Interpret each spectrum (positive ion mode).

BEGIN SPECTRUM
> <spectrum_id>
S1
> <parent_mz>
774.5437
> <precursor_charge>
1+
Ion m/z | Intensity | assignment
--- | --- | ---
385.2729 | 1000 | 
390.2763 | 475 | C20H41NO4P+
184.0733 | 330 | C5H15NO4P+
633.5229 | 273 | 
185.0757 | 86 | 
508.2816 | 64 | C27H43NO6P+
186.0757 | 34 | 
292.3000 | 31 | 
756.5269 | 25 | 
END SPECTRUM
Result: Ion formula C45H77NO7P+; adduct and structure open. Estimated probability 1.00. Retention 6.6 min.

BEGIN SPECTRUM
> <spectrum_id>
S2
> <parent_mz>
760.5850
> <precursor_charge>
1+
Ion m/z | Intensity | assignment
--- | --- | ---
760.5820 | 1000 | C42H83NO8P+ precursor
184.0725 | 247 | C5H15NO4P+
758.1581 | 47 | 
125.0002 | 27 | C2H6O4P+
496.3398 | 19 | C24H51NO7P+
184.8575 | 17 | 
185.1678 | 13 | 
184.9615 | 13 | 
185.0656 | 12 | 
86.0981 | 12 | 
END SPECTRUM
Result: PC 34:1, C42H82NO8P, [M+H]+; phosphatidylcholine by its class-specific fragments. Retention 6.7 min.

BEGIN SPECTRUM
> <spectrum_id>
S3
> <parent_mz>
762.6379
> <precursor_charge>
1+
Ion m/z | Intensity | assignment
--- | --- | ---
184.0734 | 1000 | C5H15NO4P+
185.0765 | 516 | 
186.0782 | 256 | 
760.1539 | 70 | 
125.0004 | 52 | C2H6O4P+
385.2745 | 34 | 
END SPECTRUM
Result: ether phosphatidylcholine; PC O-35:0; C43H88NO7P; [M+H]+. Retention 6.7 min.

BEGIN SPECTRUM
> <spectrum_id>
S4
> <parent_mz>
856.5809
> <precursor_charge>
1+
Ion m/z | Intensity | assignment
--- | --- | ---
856.5822 | 1000 | C48H84NNaO8P+ precursor
797.5092 | 160 | C45H75NaO8P+ loss of C3H9N
673.5176 | 126 | 
798.6062 | 33 | 
651.5355 | 16 | 
184.0739 | 11 | 
146.9824 | 5 | 
END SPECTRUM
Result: Likely formula C48H84NO8P ([M+Na]+, ion C48H84NNaO8P+). Estimated probability 0.91. Retention 6.8 min.

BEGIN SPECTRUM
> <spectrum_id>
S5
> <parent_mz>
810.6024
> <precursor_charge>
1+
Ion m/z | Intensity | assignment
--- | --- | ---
810.5969 | 1000 | C46H85NO8P+ precursor
184.0727 | 244 | C5H15NO4P+
808.0118 | 61 | 
125.0003 | 27 | C2H6O4P+
524.3707 | 22 | C26H55NO7P+
184.8578 | 17 | 
185.0661 | 16 | 
185.1685 | 12 | 
184.9630 | 12 | 
86.0981 | 12 | 
END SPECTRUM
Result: PC 38:4, C46H84NO8P, [M+H]+; phosphatidylcholine by its class-specific fragments. Retention 6.8 min.

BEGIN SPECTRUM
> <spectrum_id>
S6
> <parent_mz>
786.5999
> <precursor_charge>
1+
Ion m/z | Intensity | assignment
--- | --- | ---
786.5968 | 1000 | C44H85NO8P+ precursor
184.0722 | 240 | C9H12O4+•
784.0903 | 44 | 
124.9999 | 25 | C2H6O4P+
524.3705 | 18 | C26H55NO7P+
184.9608 | 13 | 
86.0979 | 11 | 
184.8562 | 11 | 
185.1668 | 10 | 
502.3279 | 7 | 
END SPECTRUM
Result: Lipid: PC 36:2 (C44H84NO8P, [M+H]+). Retention 6.9 min.

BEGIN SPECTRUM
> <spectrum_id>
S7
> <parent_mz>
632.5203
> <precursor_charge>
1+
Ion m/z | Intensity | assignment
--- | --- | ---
632.5262 | 1000 | C39H70NO5+ precursor
337.2740 | 765 | C21H37O3+
615.4986 | 653 | C39H67O5+ loss of NH3
597.4859 | 463 | C39H65O4+ loss of H2O + NH3
335.2590 | 299 | C21H35O3+
261.2208 | 90 | C18H29O+
243.2095 | 58 | C18H27+
339.2920 | 40 | 
263.2303 | 28 | 
523.4540 | 27 | 
END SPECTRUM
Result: Likely formula C39H66O5 ([M+NH4]+, ion C39H70NO5+). Likely class: Glycerolipids. Estimated probability 0.99. Retention 6.9 min.

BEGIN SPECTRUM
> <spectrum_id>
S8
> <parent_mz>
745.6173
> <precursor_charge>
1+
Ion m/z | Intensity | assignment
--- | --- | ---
745.6156 | 1000 | C42H86N2O6P+ precursor
604.5372 | 522 | 
184.0732 | 323 | C5H15NO4P+
603.5347 | 37 | 
727.6120 | 12 | 
END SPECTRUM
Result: Fragments are those of a sphingomyelin. Mass fits SM 37:1;O2, C42H85N2O6P, as [M+H]+. Retention 6.9 min.

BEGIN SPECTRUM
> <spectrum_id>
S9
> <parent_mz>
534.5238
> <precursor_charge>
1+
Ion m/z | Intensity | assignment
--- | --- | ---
264.2684 | 1000 | C18H34N+
534.5235 | 877 | C35H68NO2+ precursor
282.2796 | 233 | C18H36NO+
516.5139 | 195 | C35H66NO+ loss of H2O
252.2687 | 159 | C17H34N+
504.5131 | 65 | C34H66NO+ loss of CH2O
270.2789 | 38 | 
END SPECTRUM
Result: Ion formula C35H68NO2+; adduct and structure open. Likely class: Sphingolipids. Estimated probability 1.00. Retention 7.1 min.

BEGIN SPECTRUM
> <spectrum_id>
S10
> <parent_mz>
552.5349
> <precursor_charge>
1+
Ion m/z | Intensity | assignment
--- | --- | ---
264.2683 | 1000 | C18H34N+
534.5227 | 926 | C35H68NO2+ loss of H2O
516.5135 | 399 | C35H66NO+ loss of 2 H2O
282.2795 | 393 | C18H36NO+
252.2691 | 276 | C17H34N+
552.5330 | 265 | C35H70NO3+ precursor
504.5142 | 136 | C34H66NO+ loss of CH4O2
270.2797 | 73 | C17H36NO+
532.8201 | 23 | 
END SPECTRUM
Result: [M+H]+ of Cer 18:1;O2/17:0, C35H69NO3 (rule-based lipid annotation). Retention 7.1 min.

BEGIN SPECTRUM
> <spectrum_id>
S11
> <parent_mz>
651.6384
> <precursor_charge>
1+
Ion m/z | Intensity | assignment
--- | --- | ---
534.5237 | 1000 | C35H68NO2+
264.2687 | 359 | C18H34N+
552.5343 | 312 | C35H70NO3+ loss of C6H13N
651.6387 | 206 | C41H83N2O3+ precursor
516.5123 | 102 | 
282.2791 | 56 | C18H36NO+
252.2679 | 32 | 
504.5121 | 26 | 
END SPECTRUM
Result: [M+NH4]+ of Cer 41:2;O2, C41H79NO3. Estimated probability 0.91. Retention 7.1 min.

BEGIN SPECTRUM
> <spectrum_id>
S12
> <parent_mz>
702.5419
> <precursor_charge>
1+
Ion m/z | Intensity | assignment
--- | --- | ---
702.5429 | 1000 | C39H77NO7P+ precursor
339.2886 | 418 | C21H39O3+
364.2603 | 204 | C18H39NO4P+
561.5239 | 140 | C37H69O3+
313.2739 | 84 | C19H37O3+
390.2769 | 44 | C20H41NO4P+
462.3010 | 32 | C23H45NO6P+
279.2703 | 19 | C19H35O+
311.2589 | 16 | 
266.2843 | 14 | 
END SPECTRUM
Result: Likely formula C39H76NO7P ([M+H]+, ion C39H77NO7P+). Estimated probability 1.00. Retention 7.1 min.

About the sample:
Organism: Homo sapiens
Material: plasma
Clinical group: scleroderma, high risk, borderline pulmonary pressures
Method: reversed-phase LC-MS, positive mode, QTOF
Treatment: rest
Data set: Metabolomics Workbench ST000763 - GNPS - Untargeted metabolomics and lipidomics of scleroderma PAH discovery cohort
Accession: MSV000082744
